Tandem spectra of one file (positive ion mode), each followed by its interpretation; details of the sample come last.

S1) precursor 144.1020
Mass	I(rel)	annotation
84.081	513	C5H10N+ (C2H4O2 lost)
84.960	191
85.065	999	C5H9O+ (C2H5NO lost)
102.092	86	C5H12NO+ (C2H2O lost)
126.092	43	C7H12NO+ (H2O lost)
Call: Ion formula C7H14NO2+; adduct and structure open. RT = 5.0 min

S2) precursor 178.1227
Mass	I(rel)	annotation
58.066	209	C3H8N+
91.054	515	C7H7+ (C4H9NO lost)
119.049	481	C8H7O+ (C3H9N lost)
178.123	999	C11H16NO+ precursor
Call: Ion formula C11H16NO+; adduct and structure open. Likely class: Benzene and substituted derivatives. RT = 4.6 min.
Chance of each structure for C11H16NO [M]+: (3-formylphenyl)methyl-trimethylazanium, C[N+](C)(C)Cc1cccc(C=O)c1: 0.34; (2-formylphenyl)methyl-trimethylazanium, C[N+](C)(C)Cc1ccccc1C=O: 0.27; trimethyl(phenacyl)azanium, C[N+](C)(C)CC(=O)c1ccccc1: 0.16; (4-formylphenyl)methyl-trimethylazanium, C[N+](C)(C)Cc1ccc(C=O)cc1: 0.04; not listed: 0.19

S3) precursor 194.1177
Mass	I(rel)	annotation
58.066	158	C3H8N+
107.049	200	C7H7O+ (C4H9NO lost)
135.044	585	C8H7O2+ (C3H9N lost)
148.076	62	C9H10NO+ (C2H6O lost)
194.118	999	C11H16NO2+ precursor
Call: Ion C11H16NO2+, likely [M]+ of C11H16NO2; structure open. RT = 4.1 min.
Chance of each structure for C11H16NO2 [M]+: (4-carboxyphenyl)methyl-trimethylazanium, C[N+](C)(C)Cc1ccc(C(=O)O)cc1: 0.52; (3-carboxyphenyl)methyl-trimethylazanium, C[N+](C)(C)Cc1cccc(C(=O)O)c1: 0.06; not listed: 0.42

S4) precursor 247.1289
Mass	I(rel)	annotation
69.070	45	C5H9+
70.029	218	C3H4NO+
74.024	310	C2H4NO2+
86.097	775	C5H12N+
88.039	110	C3H6NO2+
132.102	291	C6H14NO2+
201.124	999	C9H17N2O3+ (CH2O2 lost)
247.129	515	C10H19N2O5+ precursor
Call: Ion C10H19N2O5+, likely [M+H]+ of C10H18N2O5; structure open. RT = 5.5 min.
Chance of each structure for C10H18N2O5 [M+H]+: beta-Aspartylleucine, CC(C)CC(NC(=O)CC(N)C(=O)O)C(=O)O: 0.43; Asp-Ile, CCC(C)C(NC(=O)C(N)CC(=O)O)C(=O)O: 0.03; not listed: 0.54

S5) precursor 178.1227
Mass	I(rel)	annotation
58.066	209	C3H8N+
91.054	504	C7H7+ (C4H9NO lost)
119.049	422	C8H7O+ (C3H9N lost)
178.123	999	C11H16NO+ precursor
Call: Ion formula C11H16NO+; adduct and structure open. RT = 4.5 min.
Chance of each structure for C11H16NO [M]+: (3-formylphenyl)methyl-trimethylazanium, C[N+](C)(C)Cc1cccc(C=O)c1: 0.34; (2-formylphenyl)methyl-trimethylazanium, C[N+](C)(C)Cc1ccccc1C=O: 0.27; trimethyl(phenacyl)azanium, C[N+](C)(C)CC(=O)c1ccccc1: 0.16; (4-formylphenyl)methyl-trimethylazanium, C[N+](C)(C)Cc1ccc(C=O)cc1: 0.04; not listed: 0.19

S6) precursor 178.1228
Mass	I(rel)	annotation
58.065	191	C3H8N+
59.073	27
91.054	502	C7H7+ (C4H9NO lost)
119.049	360	C8H7O+ (C3H9N lost)
132.081	24	C9H10N+ (C2H6O lost)
178.123	999	C11H16NO+ precursor
Call: Ion C11H16NO+, likely [M+H]+ of C11H15NO; structure open. RT = 4.2 min

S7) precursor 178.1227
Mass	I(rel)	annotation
58.066	204	C3H8N+
91.054	567	C7H7+ (C4H9NO lost)
119.049	487	C8H7O+ (C3H9N lost)
136.076	32	C8H10NO+ (C3H6 lost)
178.123	999	C11H16NO+ precursor
Call: Ion formula C11H16NO+; adduct and structure open. RT = 6.1 min.
Chance of each structure for C11H16NO [M]+: (3-formylphenyl)methyl-trimethylazanium, C[N+](C)(C)Cc1cccc(C=O)c1: 0.34; (2-formylphenyl)methyl-trimethylazanium, C[N+](C)(C)Cc1ccccc1C=O: 0.27; trimethyl(phenacyl)azanium, C[N+](C)(C)CC(=O)c1ccccc1: 0.16; (4-formylphenyl)methyl-trimethylazanium, C[N+](C)(C)Cc1ccc(C=O)cc1: 0.04; not listed: 0.19

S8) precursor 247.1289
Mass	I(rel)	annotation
70.029	189	C3H4NO+
74.024	325	C2H4NO2+
86.097	821	C5H12N+
132.102	381	C6H14NO2+
147.064	92
188.070	93
189.074	340
201.124	999	C9H17N2O3+ (CH2O2 lost)
206.101	133
247.129	559	C10H19N2O5+ precursor
Call: Ion C10H19N2O5+, likely [M+H]+ of C10H18N2O5; structure open. RT = 5.8 min.
Chance of each structure for C10H18N2O5 [M+H]+: beta-Aspartylleucine, CC(C)CC(NC(=O)CC(N)C(=O)O)C(=O)O: 0.43; Asp-Ile, CCC(C)C(NC(=O)C(N)CC(=O)O)C(=O)O: 0.03; not listed: 0.54

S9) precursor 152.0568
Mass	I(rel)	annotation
110.035	80	C4H4N3O+ (CH2N2 lost)
129.020	53
135.030	217	C5H3N4O+ (NH3 lost)
152.057	999	C5H6N5O+ precursor
Call: Ion formula C5H6N5O+; adduct and structure open. RT = 4.2 min

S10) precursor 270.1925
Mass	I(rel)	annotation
66.937	14
70.065	26	C4H8N+
86.096	35	C5H12N+
98.060	154	C5H8NO+
138.127	16	C9H16N+
141.103	26	C7H13N2O+
146.012	15
183.149	148	C10H19N2O+ (C2H5N3O lost)
211.144	97	C11H19N2O2+ (CH5N3 lost)
270.192	999	C12H24N5O2+ precursor
Call: Ion C12H24N5O2+, likely [M+H]+ of C12H23N5O2; structure open. Likely class: Carboxylic acids and derivatives. RT = 5.4 min.
Chance of each structure for C12H23N5O2 [M+H]+: cyclo(L-Leu-Arg), CC(C)CC1NC(=O)C(CCCNC(=N)N)NC1=O: 0.44; CCC(C)C1NC(=O)C(CCCNC(=N)N)NC1=O (in silico): 0.07; not listed: 0.49

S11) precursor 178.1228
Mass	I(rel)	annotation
58.066	210	C3H8N+
59.073	29
91.054	431	C7H7+ (C4H9NO lost)
119.049	445	C8H7O+ (C3H9N lost)
178.123	999	C11H16NO+ precursor
Call: Ion formula C11H16NO+; adduct and structure open. Likely class: Benzene and substituted derivatives. RT = 5.2 min.
Chance of each structure for C11H16NO [M]+: (3-formylphenyl)methyl-trimethylazanium, C[N+](C)(C)Cc1cccc(C=O)c1: 0.34; (2-formylphenyl)methyl-trimethylazanium, C[N+](C)(C)Cc1ccccc1C=O: 0.27; trimethyl(phenacyl)azanium, C[N+](C)(C)CC(=O)c1ccccc1: 0.16; (4-formylphenyl)methyl-trimethylazanium, C[N+](C)(C)Cc1ccc(C=O)cc1: 0.04; not listed: 0.19

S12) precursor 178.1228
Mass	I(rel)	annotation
58.066	235	C3H8N+
59.073	29
91.054	466	C7H7+ (C4H9NO lost)
119.049	487	C8H7O+ (C3H9N lost)
178.123	999	C11H16NO+ precursor
Call: Ion formula C11H16NO+; adduct and structure open. Likely class: Benzene and substituted derivatives. RT = 5.6 min.
Chance of each structure for C11H16NO [M]+: (3-formylphenyl)methyl-trimethylazanium, C[N+](C)(C)Cc1cccc(C=O)c1: 0.34; (2-formylphenyl)methyl-trimethylazanium, C[N+](C)(C)Cc1ccccc1C=O: 0.27; trimethyl(phenacyl)azanium, C[N+](C)(C)CC(=O)c1ccccc1: 0.16; (4-formylphenyl)methyl-trimethylazanium, C[N+](C)(C)Cc1ccc(C=O)cc1: 0.04; not listed: 0.19

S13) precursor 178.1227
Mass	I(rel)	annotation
58.066	170	C3H8N+
91.054	432	C7H7+ (C4H9NO lost)
119.050	417	C8H7O+ (C3H9N lost)
178.123	999	C11H16NO+ precursor
Call: Ion formula C11H16NO+; adduct and structure open. Likely class: Benzene and substituted derivatives. RT = 4.0 min.
Chance of each structure for C11H16NO [M]+: (3-formylphenyl)methyl-trimethylazanium, C[N+](C)(C)Cc1cccc(C=O)c1: 0.34; (2-formylphenyl)methyl-trimethylazanium, C[N+](C)(C)Cc1ccccc1C=O: 0.27; trimethyl(phenacyl)azanium, C[N+](C)(C)CC(=O)c1ccccc1: 0.16; (4-formylphenyl)methyl-trimethylazanium, C[N+](C)(C)Cc1ccc(C=O)cc1: 0.04; not listed: 0.19

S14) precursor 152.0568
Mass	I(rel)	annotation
109.884	37
110.035	78	C4H4N3O+ (CH2N2 lost)
129.021	40
135.030	187	C5H3N4O+ (NH3 lost)
152.057	999	C5H6N5O+ precursor
Call: Ion formula C5H6N5O+; adduct and structure open. RT = 4.8 min

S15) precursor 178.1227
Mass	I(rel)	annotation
58.066	184	C3H8N+
59.073	34
91.054	454	C7H7+ (C4H9NO lost)
119.049	452	C8H7O+ (C3H9N lost)
178.123	999	C11H16NO+ precursor
Call: Ion formula C11H16NO+; adduct and structure open. Likely class: Benzene and substituted derivatives. RT = 5.7 min.
Chance of each structure for C11H16NO [M]+: (3-formylphenyl)methyl-trimethylazanium, C[N+](C)(C)Cc1cccc(C=O)c1: 0.34; (2-formylphenyl)methyl-trimethylazanium, C[N+](C)(C)Cc1ccccc1C=O: 0.27; trimethyl(phenacyl)azanium, C[N+](C)(C)CC(=O)c1ccccc1: 0.16; (4-formylphenyl)methyl-trimethylazanium, C[N+](C)(C)Cc1ccc(C=O)cc1: 0.04; not listed: 0.19

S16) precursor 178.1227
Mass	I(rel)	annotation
58.066	198	C3H8N+
59.073	27
91.054	524	C7H7+ (C4H9NO lost)
119.049	447	C8H7O+ (C3H9N lost)
178.123	999	C11H16NO+ precursor
Call: Ion formula C11H16NO+; adduct and structure open. RT = 5.3 min.
Chance of each structure for C11H16NO [M]+: (3-formylphenyl)methyl-trimethylazanium, C[N+](C)(C)Cc1cccc(C=O)c1: 0.34; (2-formylphenyl)methyl-trimethylazanium, C[N+](C)(C)Cc1ccccc1C=O: 0.27; trimethyl(phenacyl)azanium, C[N+](C)(C)CC(=O)c1ccccc1: 0.16; (4-formylphenyl)methyl-trimethylazanium, C[N+](C)(C)Cc1ccc(C=O)cc1: 0.04; not listed: 0.19

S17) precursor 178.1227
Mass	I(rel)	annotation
58.066	211	C3H8N+
59.073	25
91.054	465	C7H7+ (C4H9NO lost)
105.070	34	C8H9+ (C3H7NO lost)
119.049	442	C8H7O+ (C3H9N lost)
132.081	84	C9H10N+ (C2H6O lost)
178.123	999	C11H16NO+ precursor
Call: Ion formula C11H16NO+; adduct and structure open. RT = 5.0 min.
Chance of each structure for C11H16NO [M]+: (3-formylphenyl)methyl-trimethylazanium, C[N+](C)(C)Cc1cccc(C=O)c1: 0.34; (2-formylphenyl)methyl-trimethylazanium, C[N+](C)(C)Cc1ccccc1C=O: 0.27; trimethyl(phenacyl)azanium, C[N+](C)(C)CC(=O)c1ccccc1: 0.16; (4-formylphenyl)methyl-trimethylazanium, C[N+](C)(C)Cc1ccc(C=O)cc1: 0.04; not listed: 0.19

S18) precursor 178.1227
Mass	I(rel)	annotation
58.066	218	C3H8N+
59.073	24
91.054	456	C7H7+ (C4H9NO lost)
119.049	430	C8H7O+ (C3H9N lost)
178.123	999	C11H16NO+ precursor
Call: Ion formula C11H16NO+; adduct and structure open. Likely class: Benzene and substituted derivatives. RT = 4.7 min.
Chance of each structure for C11H16NO [M]+: (3-formylphenyl)methyl-trimethylazanium, C[N+](C)(C)Cc1cccc(C=O)c1: 0.34; (2-formylphenyl)methyl-trimethylazanium, C[N+](C)(C)Cc1ccccc1C=O: 0.27; trimethyl(phenacyl)azanium, C[N+](C)(C)CC(=O)c1ccccc1: 0.16; (4-formylphenyl)methyl-trimethylazanium, C[N+](C)(C)Cc1ccc(C=O)cc1: 0.04; not listed: 0.19

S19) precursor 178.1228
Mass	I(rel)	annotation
58.066	233	C3H8N+
59.073	27
91.054	513	C7H7+ (C4H9NO lost)
119.049	442	C8H7O+ (C3H9N lost)
178.123	999	C11H16NO+ precursor
Call: Ion formula C11H16NO+; adduct and structure open. RT = 4.3 min.
Chance of each structure for C11H16NO [M]+: (3-formylphenyl)methyl-trimethylazanium, C[N+](C)(C)Cc1cccc(C=O)c1: 0.34; (2-formylphenyl)methyl-trimethylazanium, C[N+](C)(C)Cc1ccccc1C=O: 0.27; trimethyl(phenacyl)azanium, C[N+](C)(C)CC(=O)c1ccccc1: 0.16; (4-formylphenyl)methyl-trimethylazanium, C[N+](C)(C)Cc1ccc(C=O)cc1: 0.04; not listed: 0.19

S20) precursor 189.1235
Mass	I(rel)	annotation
86.097	999	C5H12N+
132.102	551	C6H14NO2+ (C2H3NO lost)
143.118	361	C7H15N2O+ (CH2O2 lost)
189.125	60	C8H17N2O3+ precursor
Call: Ion C8H17N2O3+, likely [M+H]+ of C8H16N2O3; structure open. Likely class: Carboxylic acids and derivatives. RT = 5.1 min.
Chance of each structure for C8H16N2O3 [M+H]+: Gly-Ile, CCC(C)C(NC(=O)CN)C(=O)O: 0.16; Gly-Leu, CC(C)CC(NC(=O)CN)C(=O)O: 0.12; not listed: 0.72

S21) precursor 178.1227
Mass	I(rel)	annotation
58.066	181	C3H8N+
59.073	25
91.054	482	C7H7+ (C4H9NO lost)
119.049	421	C8H7O+ (C3H9N lost)
178.123	999	C11H16NO+ precursor
Call: Ion formula C11H16NO+; adduct and structure open. RT = 6.0 min.
Chance of each structure for C11H16NO [M]+: (3-formylphenyl)methyl-trimethylazanium, C[N+](C)(C)Cc1cccc(C=O)c1: 0.34; (2-formylphenyl)methyl-trimethylazanium, C[N+](C)(C)Cc1ccccc1C=O: 0.27; trimethyl(phenacyl)azanium, C[N+](C)(C)CC(=O)c1ccccc1: 0.16; (4-formylphenyl)methyl-trimethylazanium, C[N+](C)(C)Cc1ccc(C=O)cc1: 0.04; not listed: 0.19

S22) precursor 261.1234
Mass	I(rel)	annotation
70.065	314	C4H8N+ pyrrolinium (proline/pyrrolidine immonium)
91.054	39
98.060	74	C5H8NO+
107.049	324	C7H7O+ hydroxybenzyl
113.071	34	C5H9N2O+
136.076	228	C8H10NO+ tyrosine immonium
154.074	48	C7H10N2O2+•
155.082	37	C7H11N2O2+
233.129	63	C13H17N2O2+ (CO lost)
261.124	999	C14H17N2O3+ precursor
Call: Neutral formula C14H16N2O3 ([M+H]+); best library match cyclo(tyrosyl-prolyl), SMILES O=C1C(Cc2ccc(O)cc2)N=C(O)C2CCCN12. Belongs to Organic acids and derivatives / Carboxylic acids and derivatives. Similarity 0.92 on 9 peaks. RT = 6.2 min

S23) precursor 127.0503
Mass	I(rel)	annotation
54.034	33	C3H4N+ (C2H3NO2 lost)
56.050	46	C3H6N+ (C2HNO2 lost)
82.029	42	C4H4NO+ (CH3NO lost)
84.045	123	C4H6NO+ (HNCO lost)
109.040	125	C5H5N2O+ (H2O lost)
110.024	360	C5H4NO2+ (NH3 lost)
127.050	999	C5H7N2O2+ precursor
Call: Neutral formula C5H6N2O2 ([M+H]+); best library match Thymine, SMILES Cc1cnc(O)nc1O. Belongs to Organoheterocyclic compounds > Diazines. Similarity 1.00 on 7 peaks. RT = 4.0 min

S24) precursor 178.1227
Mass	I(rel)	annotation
58.066	206	C3H8N+
91.054	481	C7H7+ (C4H9NO lost)
119.049	460	C8H7O+ (C3H9N lost)
178.123	999	C11H16NO+ precursor
Call: Ion formula C11H16NO+; adduct and structure open. Likely class: Benzene and substituted derivatives. RT = 5.4 min.
Chance of each structure for C11H16NO [M]+: (3-formylphenyl)methyl-trimethylazanium, C[N+](C)(C)Cc1cccc(C=O)c1: 0.34; (2-formylphenyl)methyl-trimethylazanium, C[N+](C)(C)Cc1ccccc1C=O: 0.27; trimethyl(phenacyl)azanium, C[N+](C)(C)CC(=O)c1ccccc1: 0.16; (4-formylphenyl)methyl-trimethylazanium, C[N+](C)(C)Cc1ccc(C=O)cc1: 0.04; not listed: 0.19

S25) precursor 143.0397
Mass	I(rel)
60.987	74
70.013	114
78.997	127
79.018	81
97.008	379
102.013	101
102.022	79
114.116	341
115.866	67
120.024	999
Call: Unknown. RT = 4.8 min

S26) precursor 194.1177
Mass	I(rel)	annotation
58.066	142	C3H8N+
107.049	182	C7H7O+ (C4H9NO lost)
135.044	583	C8H7O2+ (C3H9N lost)
194.118	999	C11H16NO2+ precursor
Call: Ion C11H16NO2+, likely [M]+ of C11H16NO2; structure open. RT = 4.3 min.
Chance of each structure for C11H16NO2 [M]+: (4-carboxyphenyl)methyl-trimethylazanium, C[N+](C)(C)Cc1ccc(C(=O)O)cc1: 0.52; (3-carboxyphenyl)methyl-trimethylazanium, C[N+](C)(C)Cc1cccc(C(=O)O)c1: 0.06; not listed: 0.42

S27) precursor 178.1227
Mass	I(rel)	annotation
58.066	211	C3H8N+
91.054	492	C7H7+ (C4H9NO lost)
104.053	22
119.049	411	C8H7O+ (C3H9N lost)
178.123	999	C11H16NO+ precursor
Call: Ion formula C11H16NO+; adduct and structure open. RT = 5.9 min.
Chance of each structure for C11H16NO [M]+: (3-formylphenyl)methyl-trimethylazanium, C[N+](C)(C)Cc1cccc(C=O)c1: 0.34; (2-formylphenyl)methyl-trimethylazanium, C[N+](C)(C)Cc1ccccc1C=O: 0.27; trimethyl(phenacyl)azanium, C[N+](C)(C)CC(=O)c1ccccc1: 0.16; (4-formylphenyl)methyl-trimethylazanium, C[N+](C)(C)Cc1ccc(C=O)cc1: 0.04; not listed: 0.19

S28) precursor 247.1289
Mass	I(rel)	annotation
69.070	80	C5H9+
70.029	166	C3H4NO+
74.024	264	C2H4NO2+
86.097	740	C5H12N+
132.102	206	C6H14NO2+
201.124	999	C9H17N2O3+ (CH2O2 lost)
247.130	455	C10H19N2O5+ precursor
Call: Ion C10H19N2O5+, likely [M+H]+ of C10H18N2O5; structure open. RT = 5.3 min.
Chance of each structure for C10H18N2O5 [M+H]+: beta-Aspartylleucine, CC(C)CC(NC(=O)CC(N)C(=O)O)C(=O)O: 0.43; Asp-Ile, CCC(C)C(NC(=O)C(N)CC(=O)O)C(=O)O: 0.03; not listed: 0.54

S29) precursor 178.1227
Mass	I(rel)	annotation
56.965	38
58.066	230	C3H8N+
91.054	522	C7H7+ (C4H9NO lost)
119.049	482	C8H7O+ (C3H9N lost)
178.123	999	C11H16NO+ precursor
Call: Ion formula C11H16NO+; adduct and structure open. RT = 4.9 min.
Chance of each structure for C11H16NO [M]+: (3-formylphenyl)methyl-trimethylazanium, C[N+](C)(C)Cc1cccc(C=O)c1: 0.34; (2-formylphenyl)methyl-trimethylazanium, C[N+](C)(C)Cc1ccccc1C=O: 0.27; trimethyl(phenacyl)azanium, C[N+](C)(C)CC(=O)c1ccccc1: 0.16; (4-formylphenyl)methyl-trimethylazanium, C[N+](C)(C)Cc1ccc(C=O)cc1: 0.04; not listed: 0.19

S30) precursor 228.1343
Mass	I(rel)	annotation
69.070	46	C5H9+
85.040	296	C3H5N2O+
96.081	48	C6H10N+
113.107	198	C6H13N2+
141.102	356	C7H13N2O+ (C3H5NO2 lost)
169.097	118	C8H13N2O2+ (C2H5NO lost)
211.108	999	C10H15N2O3+ (NH3 lost)
228.134	54	C10H18N3O3+ precursor
Call: Ion C10H18N3O3+, likely [M+H]+ of C10H17N3O3; structure open. Likely class: Carboxylic acids and derivatives. RT = 5.7 min.
Chance of each structure for C10H17N3O3 [M+H]+: Cordycedipeptide A, CCC(C)C1NC(=O)C(CC(N)=O)NC1=O: 0.39; CC(C)CC1NC(=O)C(CC(N)=O)NC1=O: 0.20; not listed: 0.41

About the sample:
Organism: Camellia sinensis
Mass spectrometer: Thermo Q-Exactive Focus
Sample metadata: material: dark tea leaves
Dataset: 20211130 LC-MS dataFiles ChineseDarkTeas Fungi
Keywords: Chinese dark teas, fungi
